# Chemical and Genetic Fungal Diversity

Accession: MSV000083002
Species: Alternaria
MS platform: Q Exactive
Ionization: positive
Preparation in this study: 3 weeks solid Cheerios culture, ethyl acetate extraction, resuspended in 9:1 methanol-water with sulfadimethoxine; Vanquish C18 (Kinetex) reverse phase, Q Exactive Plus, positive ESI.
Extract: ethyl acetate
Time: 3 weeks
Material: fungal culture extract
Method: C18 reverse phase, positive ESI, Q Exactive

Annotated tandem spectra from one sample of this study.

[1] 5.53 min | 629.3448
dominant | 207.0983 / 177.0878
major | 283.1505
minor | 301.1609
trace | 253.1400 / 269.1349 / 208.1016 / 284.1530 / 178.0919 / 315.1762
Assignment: Unassigned.

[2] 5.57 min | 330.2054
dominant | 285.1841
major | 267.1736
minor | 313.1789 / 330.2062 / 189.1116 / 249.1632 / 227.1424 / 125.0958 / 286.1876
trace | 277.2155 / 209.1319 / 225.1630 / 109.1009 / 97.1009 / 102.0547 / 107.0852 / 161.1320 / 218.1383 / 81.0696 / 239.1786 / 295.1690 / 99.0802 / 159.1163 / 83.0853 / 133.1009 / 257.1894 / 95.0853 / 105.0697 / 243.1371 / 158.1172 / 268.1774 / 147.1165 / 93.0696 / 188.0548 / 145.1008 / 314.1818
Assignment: The ion is C20H28NO3+. (p = 0.99).
Peak assignments: 81.0696 C6H9+; 97.1009 C7H13+; 99.0802 C6H11O+; 107.0852 C8H11+; 109.1009 C8H13+; 125.0958 C8H13O+; 161.1320 C12H17+; 209.1319 C16H17+; 225.1630 C17H21+; 227.1424 C16H19O+; 239.1786 C18H23+ loss of C2H5NO3; 249.1632 C19H21+ loss of CH7NO3; 267.1736 C19H23O+ loss of CH5NO2; 285.1841 C19H25O2+ loss of CH3NO; 295.1690 C20H23O2+ loss of H2O + NH3; 313.1789 C20H25O3+ loss of NH3; 330.2062 C20H28NO3+ (precursor)

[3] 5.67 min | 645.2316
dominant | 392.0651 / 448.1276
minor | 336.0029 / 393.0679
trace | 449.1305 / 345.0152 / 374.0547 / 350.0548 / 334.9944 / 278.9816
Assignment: Not annotated.

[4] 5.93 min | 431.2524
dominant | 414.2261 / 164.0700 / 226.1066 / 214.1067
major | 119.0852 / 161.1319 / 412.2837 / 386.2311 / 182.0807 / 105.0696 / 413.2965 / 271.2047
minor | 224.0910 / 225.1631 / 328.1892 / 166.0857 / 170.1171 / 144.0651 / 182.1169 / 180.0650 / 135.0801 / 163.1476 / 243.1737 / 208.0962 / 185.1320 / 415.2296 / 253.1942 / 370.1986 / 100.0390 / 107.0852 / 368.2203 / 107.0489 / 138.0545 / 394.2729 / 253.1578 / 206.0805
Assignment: The ion is C24H35N2O5+. (p = 0.97).
Peak assignments: 100.0390 C4H6NO2+; 105.0696 C8H9+; 107.0489 C7H7O+; 107.0852 C8H11+; 119.0852 C9H11+; 135.0801 C9H11O+; 138.0545 C7H8NO2+; 144.0651 C6H10NO3+; 161.1319 C12H17+; 163.1476 C12H19+; 164.0700 C9H10NO2+; 166.0857 C9H12NO2+; 170.1171 C9H16NO2+; 180.0650 C9H10NO3+; 182.0807 C9H12NO3+; 182.1169 C10H16NO2+; 185.1320 C14H17+; 206.0805 C11H12NO3+; 208.0962 C11H14NO3+; 214.1067 C10H16NO4+; 224.0910 C11H14NO4+; 225.1631 C17H21+; 226.1066 C11H16NO4+; 243.1737 C17H23O+; 253.1578 C18H21O+; 253.1942 C19H25+; 271.2047 C19H27O+; 328.1892 C20H26NO3+; 368.2203 C23H30NO3+ loss of CH5NO2; 386.2311 C23H32NO4+ loss of CH3NO; 414.2261 C24H32NO5+ loss of NH3

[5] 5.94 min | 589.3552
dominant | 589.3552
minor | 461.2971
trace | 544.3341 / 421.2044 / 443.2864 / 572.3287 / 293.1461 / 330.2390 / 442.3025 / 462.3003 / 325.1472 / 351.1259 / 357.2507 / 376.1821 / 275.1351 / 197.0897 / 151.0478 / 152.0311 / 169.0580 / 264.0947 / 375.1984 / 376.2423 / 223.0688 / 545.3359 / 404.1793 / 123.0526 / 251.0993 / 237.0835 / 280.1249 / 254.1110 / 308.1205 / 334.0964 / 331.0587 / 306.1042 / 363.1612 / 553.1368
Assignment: Likely formula C29H50N4O7 ([M+Na]+, ion C29H50N4NaO7+). (p = 0.99).
Peak assignments: 123.0526 C4H8N2NaO+; 151.0478 C5H8N2NaO2+; 152.0311 C5H7NNaO3+; 169.0580 C5H10N2NaO3+; 197.0897 C7H14N2NaO3+; 223.0688 C8H12N2NaO4+; 237.0835 C9H14N2NaO4+; 251.0993 C10H16N2NaO4+; 254.1110 C9H17N3NaO4+; 264.0947 C10H15N3NaO4+; 293.1461 C13H22N2NaO4+; 308.1205 C12H19N3NaO5+; 325.1472 C12H22N4NaO5+; 351.1259 C13H20N4NaO6+; 357.2507 C20H34N2NaO2+; 375.1984 C17H28N4NaO4+; 376.1821 C17H27N3NaO5+; 421.2044 C18H30N4NaO6+; 442.3025 C24H41N3NaO3+; 544.3341 C28H47N3NaO6+ loss of CH3NO; 572.3287 C29H47N3NaO7+ loss of NH3; 589.3552 C29H50N4NaO7+ (precursor)

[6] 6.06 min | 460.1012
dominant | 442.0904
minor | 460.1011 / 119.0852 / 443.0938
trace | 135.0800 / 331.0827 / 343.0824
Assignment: Ion formula probably C25H18NO8+. (p = 0.66).
Peak assignments: 442.0904 C25H16NO7+ loss of H2O; 460.1011 C25H18NO8+ (precursor)

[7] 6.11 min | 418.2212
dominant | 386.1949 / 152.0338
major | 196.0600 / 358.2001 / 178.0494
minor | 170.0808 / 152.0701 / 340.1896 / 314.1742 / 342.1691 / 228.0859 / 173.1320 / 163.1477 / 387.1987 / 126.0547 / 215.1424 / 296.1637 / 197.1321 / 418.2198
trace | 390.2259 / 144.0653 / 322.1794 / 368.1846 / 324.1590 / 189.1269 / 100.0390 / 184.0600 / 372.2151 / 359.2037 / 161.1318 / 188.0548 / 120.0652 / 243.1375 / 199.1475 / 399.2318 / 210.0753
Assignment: The ion is C23H32NO6+. (p = 1.00).
Peak assignments: 100.0390 C4H6NO2+; 120.0652 C4H10NO3+; 126.0547 C6H8NO2+; 144.0653 C6H10NO3+; 152.0338 C7H6NO3+; 152.0701 C8H10NO2+; 161.1318 C12H17+; 163.1477 C12H19+; 170.0808 C8H12NO3+; 173.1320 C13H17+; 178.0494 C9H8NO3+; 184.0600 C8H10NO4+; 188.0548 C7H10NO5+; 189.1269 C13H17O+; 196.0600 C9H10NO4+; 197.1321 C15H17+; 199.1475 C15H19+; 210.0753 C10H12NO4+; 215.1424 C15H19O+; 228.0859 C10H14NO5+; 243.1375 C16H19O2+; 296.1637 C19H22NO2+; 314.1742 C19H24NO3+; 322.1794 C21H24NO2+ loss of C2H8O4; 324.1590 C20H22NO3+ loss of C3H10O3; 340.1896 C21H26NO3+ loss of C2H6O3; 342.1691 C20H24NO4+ loss of C3H8O2; 358.2001 C21H28NO4+ loss of C2H4O2; 368.1846 C22H26NO4+ loss of CH6O2; 372.2151 C22H30NO4+ loss of CH2O2; 386.1949 C22H28NO5+ loss of CH4O; 390.2259 C22H32NO5+ loss of CO; 418.2198 C23H32NO6+ (precursor)

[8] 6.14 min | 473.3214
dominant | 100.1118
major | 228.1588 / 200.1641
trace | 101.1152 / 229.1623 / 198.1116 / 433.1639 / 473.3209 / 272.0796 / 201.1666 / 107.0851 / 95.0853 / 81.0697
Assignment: Likely formula C24H44N2O7 ([M+H]+, ion C24H45N2O7+). (p = 0.98).
Peak assignments: 100.1118 C6H14N+; 200.1641 C11H22NO2+; 228.1588 C12H22NO3+; 473.3209 C24H45N2O7+ (precursor)
Possible structures for C24H44N2O7 [M+H]+ (probability): 0.10 CCC(C)C(C(=O)OC(C(=O)N(C)C(C(=O)O)C(C)CC)C(C)C)N(C)C(=O)C(O)C(C)C (in silico); 0.90 not listed

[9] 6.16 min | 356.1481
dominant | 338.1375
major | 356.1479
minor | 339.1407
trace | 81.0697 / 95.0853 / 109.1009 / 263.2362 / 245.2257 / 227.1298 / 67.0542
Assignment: The ion is C20H22NO5+. May be an in-source fragment. (p = 0.96).
Peak assignments: 81.0697 C6H9+; 338.1375 C20H20NO4+ loss of H2O; 356.1479 C20H22NO5+ (precursor)

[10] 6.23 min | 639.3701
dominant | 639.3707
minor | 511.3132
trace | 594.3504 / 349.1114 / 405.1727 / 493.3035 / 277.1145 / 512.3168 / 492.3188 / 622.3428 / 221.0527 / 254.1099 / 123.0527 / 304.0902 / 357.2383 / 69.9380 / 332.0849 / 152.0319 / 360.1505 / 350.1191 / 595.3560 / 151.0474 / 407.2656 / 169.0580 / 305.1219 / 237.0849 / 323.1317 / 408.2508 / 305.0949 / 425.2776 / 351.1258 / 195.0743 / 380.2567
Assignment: Likely formula C33H52N4O7 ([M+Na]+, ion C33H52N4NaO7+). Another ion of the same compound would help confirm this. (p = 0.90).
Peak assignments: 123.0527 C4H8N2NaO+; 151.0474 C5H8N2NaO2+; 152.0319 C5H7NNaO3+; 169.0580 C5H10N2NaO3+; 221.0527 C8H10N2NaO4+; 254.1099 C9H17N3NaO4+; 304.0902 C12H15N3NaO5+; 332.0849 C13H15N3NaO6+; 349.1114 C13H18N4NaO6+; 405.1727 C17H26N4NaO6+; 492.3188 C28H43N3NaO3+; 594.3504 C32H49N3NaO6+ loss of CH3NO; 622.3428 C33H49N3NaO7+ loss of NH3; 639.3707 C33H52N4NaO7+ (precursor)

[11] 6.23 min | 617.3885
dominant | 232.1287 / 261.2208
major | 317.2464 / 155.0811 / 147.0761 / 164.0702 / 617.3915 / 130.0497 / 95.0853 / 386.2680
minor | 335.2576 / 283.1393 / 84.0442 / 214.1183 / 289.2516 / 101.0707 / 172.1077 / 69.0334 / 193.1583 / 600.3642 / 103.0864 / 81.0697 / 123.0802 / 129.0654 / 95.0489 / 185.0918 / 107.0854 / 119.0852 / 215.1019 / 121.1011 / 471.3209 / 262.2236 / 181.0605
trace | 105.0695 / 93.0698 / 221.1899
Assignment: Likely formula C33H52N4O7 ([M+H]+, ion C33H53N4O7+). (p = 0.97).
Peak assignments: 69.0334 C4H5O+; 81.0697 C6H9+; 84.0442 C4H6NO+; 93.0698 C7H9+; 95.0489 C6H7O+; 95.0853 C7H11+; 101.0707 C4H9N2O+; 103.0864 C4H11N2O+; 105.0695 C8H9+; 107.0854 C8H11+; 119.0852 C9H11+; 121.1011 C9H13+; 123.0802 C8H11O+; 129.0654 C5H9N2O2+; 130.0497 C5H8NO3+; 147.0761 C5H11N2O3+; 155.0811 C7H11N2O2+; 164.0702 C9H10NO2+; 172.1077 C7H14N3O2+; 181.0605 C8H9N2O3+; 185.0918 C8H13N2O3+; 193.1583 C13H21O+; 214.1183 C9H16N3O3+; 215.1019 C9H15N2O4+; 221.1899 C15H25O+; 232.1287 C9H18N3O4+; 261.2208 C18H29O+; 283.1393 C12H19N4O4+; 289.2516 C20H33O+; 317.2464 C21H33O2+; 335.2576 C21H35O3+; 386.2680 C24H36NO3+; 471.3209 C28H43N2O4+; 600.3642 C33H50N3O7+ loss of NH3; 617.3915 C33H53N4O7+ (precursor)

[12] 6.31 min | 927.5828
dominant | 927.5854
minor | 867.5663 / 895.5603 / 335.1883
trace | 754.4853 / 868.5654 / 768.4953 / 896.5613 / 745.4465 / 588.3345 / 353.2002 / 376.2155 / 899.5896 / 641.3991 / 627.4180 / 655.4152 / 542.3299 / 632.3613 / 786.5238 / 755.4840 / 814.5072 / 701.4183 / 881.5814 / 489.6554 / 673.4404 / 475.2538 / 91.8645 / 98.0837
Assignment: No annotation.

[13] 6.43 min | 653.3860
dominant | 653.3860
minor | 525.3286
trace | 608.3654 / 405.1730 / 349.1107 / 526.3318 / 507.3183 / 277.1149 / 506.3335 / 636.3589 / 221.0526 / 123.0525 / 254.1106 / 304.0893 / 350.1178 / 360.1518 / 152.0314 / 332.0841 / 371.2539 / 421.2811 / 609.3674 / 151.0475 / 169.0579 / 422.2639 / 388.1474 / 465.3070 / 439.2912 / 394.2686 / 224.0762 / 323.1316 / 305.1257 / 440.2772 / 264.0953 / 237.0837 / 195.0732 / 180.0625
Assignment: Likely formula C34H54N4O7 ([M+Na]+, ion C34H54N4NaO7+). (p = 1.00).
Peak assignments: 123.0525 C4H8N2NaO+; 151.0475 C5H8N2NaO2+; 152.0314 C5H7NNaO3+; 169.0579 C5H10N2NaO3+; 221.0526 C8H10N2NaO4+; 224.0762 C7H14NO7+; 254.1106 C9H17N3NaO4+; 277.1149 C12H18N2NaO4+; 304.0893 C12H15N3NaO5+; 332.0841 C13H15N3NaO6+; 349.1107 C13H18N4NaO6+; 350.1178 C24H16NO2+; 360.1518 C16H23N3NaO5+; 388.1474 C17H23N3NaO6+; 394.2686 C21H36N3O4+; 405.1730 C17H26N4NaO6+; 506.3335 C29H45N3NaO3+; 608.3654 C33H51N3NaO6+ loss of CH3NO; 636.3589 C34H51N3NaO7+ loss of NH3; 653.3860 C34H54N4NaO7+ (precursor)

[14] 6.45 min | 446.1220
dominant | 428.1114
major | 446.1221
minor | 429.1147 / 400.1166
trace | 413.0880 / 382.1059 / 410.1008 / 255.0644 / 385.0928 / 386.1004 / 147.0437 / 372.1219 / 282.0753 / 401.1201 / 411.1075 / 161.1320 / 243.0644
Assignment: Likely formula C25H19NO7 ([M+H]+, ion C25H20NO7+). (p = 0.95).
Peak assignments: 255.0644 C15H11O4+; 382.1059 C24H16NO4+ loss of CH2O2 + H2O; 386.1004 C23H16NO5+ loss of C2H4O2; 400.1166 C24H18NO5+ loss of CH2O2; 410.1008 C25H16NO5+ loss of 2 H2O; 428.1114 C25H18NO6+ loss of H2O; 446.1221 C25H20NO7+ (precursor)

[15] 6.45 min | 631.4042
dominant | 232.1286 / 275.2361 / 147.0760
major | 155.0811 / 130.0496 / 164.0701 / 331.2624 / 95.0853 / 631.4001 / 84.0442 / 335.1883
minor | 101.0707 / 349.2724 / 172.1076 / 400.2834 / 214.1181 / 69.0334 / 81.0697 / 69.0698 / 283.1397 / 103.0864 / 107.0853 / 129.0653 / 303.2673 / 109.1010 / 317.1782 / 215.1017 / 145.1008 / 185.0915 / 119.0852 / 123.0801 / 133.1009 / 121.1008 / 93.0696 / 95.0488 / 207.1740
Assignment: Likely formula C34H54N4O7 ([M+H]+, ion C34H55N4O7+). (p = 0.95).
Peak assignments: 69.0334 C4H5O+; 69.0698 C5H9+; 81.0697 C6H9+; 84.0442 C4H6NO+; 93.0696 C7H9+; 95.0488 C6H7O+; 95.0853 C7H11+; 101.0707 C4H9N2O+; 103.0864 C4H11N2O+; 107.0853 C8H11+; 109.1010 C8H13+; 119.0852 C9H11+; 121.1008 C9H13+; 123.0801 C8H11O+; 129.0653 C5H9N2O2+; 130.0496 C5H8NO3+; 133.1009 C10H13+; 145.1008 C11H13+; 147.0760 C5H11N2O3+; 155.0811 C7H11N2O2+; 164.0701 C9H10NO2+; 172.1076 C7H14N3O2+; 185.0915 C8H13N2O3+; 207.1740 C14H23O+; 214.1181 C9H16N3O3+; 215.1017 C9H15N2O4+; 232.1286 C9H18N3O4+; 275.2361 C19H31O+; 283.1397 C12H19N4O4+; 303.2673 C21H35O+; 331.2624 C22H35O2+; 335.1883 C22H25NO2+•; 349.2724 C22H37O3+; 400.2834 C25H38NO3+; 631.4001 C34H55N4O7+ (precursor)
Possible structures for C34H54N4O7 [M+H]+ (probability): 0.13 C=C1NC(=O)C(C)C(CCC(C)C(=O)C=CC(C)=CCCC(C)CCCC)OC(=O)C(CCC(N)=O)NC(=O)C(C)CNC1=O (in silico); 0.87 not listed

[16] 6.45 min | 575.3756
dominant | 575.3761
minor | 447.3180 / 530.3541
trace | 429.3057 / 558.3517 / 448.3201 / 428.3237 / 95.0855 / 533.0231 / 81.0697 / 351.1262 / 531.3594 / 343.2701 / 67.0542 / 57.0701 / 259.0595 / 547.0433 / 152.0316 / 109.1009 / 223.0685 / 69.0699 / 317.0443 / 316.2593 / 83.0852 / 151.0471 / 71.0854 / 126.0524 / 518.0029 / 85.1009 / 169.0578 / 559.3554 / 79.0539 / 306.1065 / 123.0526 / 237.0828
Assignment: Likely formula C29H52N4O6 ([M+Na]+, ion C29H52N4NaO6+). (p = 0.98).
Peak assignments: 57.0701 C4H9+; 67.0542 C5H7+; 81.0697 C6H9+; 95.0855 C7H11+; 109.1009 C8H13+; 152.0316 C5H7NNaO3+; 223.0685 C8H12N2NaO4+; 259.0595 C14H11O5+; 351.1262 C13H20N4NaO6+; 428.3237 C24H43N3NaO2+; 429.3057 C21H41N4O5+; 530.3541 C28H49N3NaO5+ loss of CH3NO; 558.3517 C29H49N3NaO6+ loss of NH3; 575.3761 C29H52N4NaO6+ (precursor)

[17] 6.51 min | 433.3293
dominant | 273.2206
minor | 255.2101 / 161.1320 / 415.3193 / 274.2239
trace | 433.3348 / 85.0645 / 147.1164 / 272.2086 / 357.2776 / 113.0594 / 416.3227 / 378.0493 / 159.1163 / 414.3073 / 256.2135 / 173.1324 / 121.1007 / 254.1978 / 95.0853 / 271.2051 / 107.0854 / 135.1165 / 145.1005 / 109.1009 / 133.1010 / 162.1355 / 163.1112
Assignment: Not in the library, but it fragments like Tigogenin (CC1CCC2(OC1)OC1CC3C4CCC5CC(O)CCC5(C)C4CCC3(C)C1C2C) offset by +15.9949 = +O. So [M+H]+ of C27H44O4. The formula is firmer than the structure.
Peak assignments: 85.0645 C5H9O+; 95.0853 C7H11+; 107.0854 C8H11+; 109.1009 C8H13+; 121.1007 C9H13+; 133.1010 C10H13+; 135.1165 C10H15+; 145.1005 C11H13+; 147.1164 C11H15+; 159.1163 C12H15+; 161.1320 C12H17+; 163.1112 C11H15O+; 173.1324 C13H17+; 255.2101 C19H27+; 271.2051 C19H27O+; 273.2206 C19H29O+; 433.3348 C27H45O4+ (precursor)

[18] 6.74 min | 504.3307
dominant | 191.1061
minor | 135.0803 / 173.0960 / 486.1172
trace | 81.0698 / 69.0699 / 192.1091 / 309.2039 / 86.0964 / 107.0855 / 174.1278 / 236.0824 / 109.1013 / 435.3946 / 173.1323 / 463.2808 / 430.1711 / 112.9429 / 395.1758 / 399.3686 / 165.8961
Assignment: Likely formula C29H42O6 ([M+NH4]+, ion C29H46NO6+). (p = 0.92).
Peak assignments: 69.0699 C5H9+; 81.0698 C6H9+; 135.0803 C9H11O+; 173.0960 C12H13O+; 191.1061 C12H15O2+
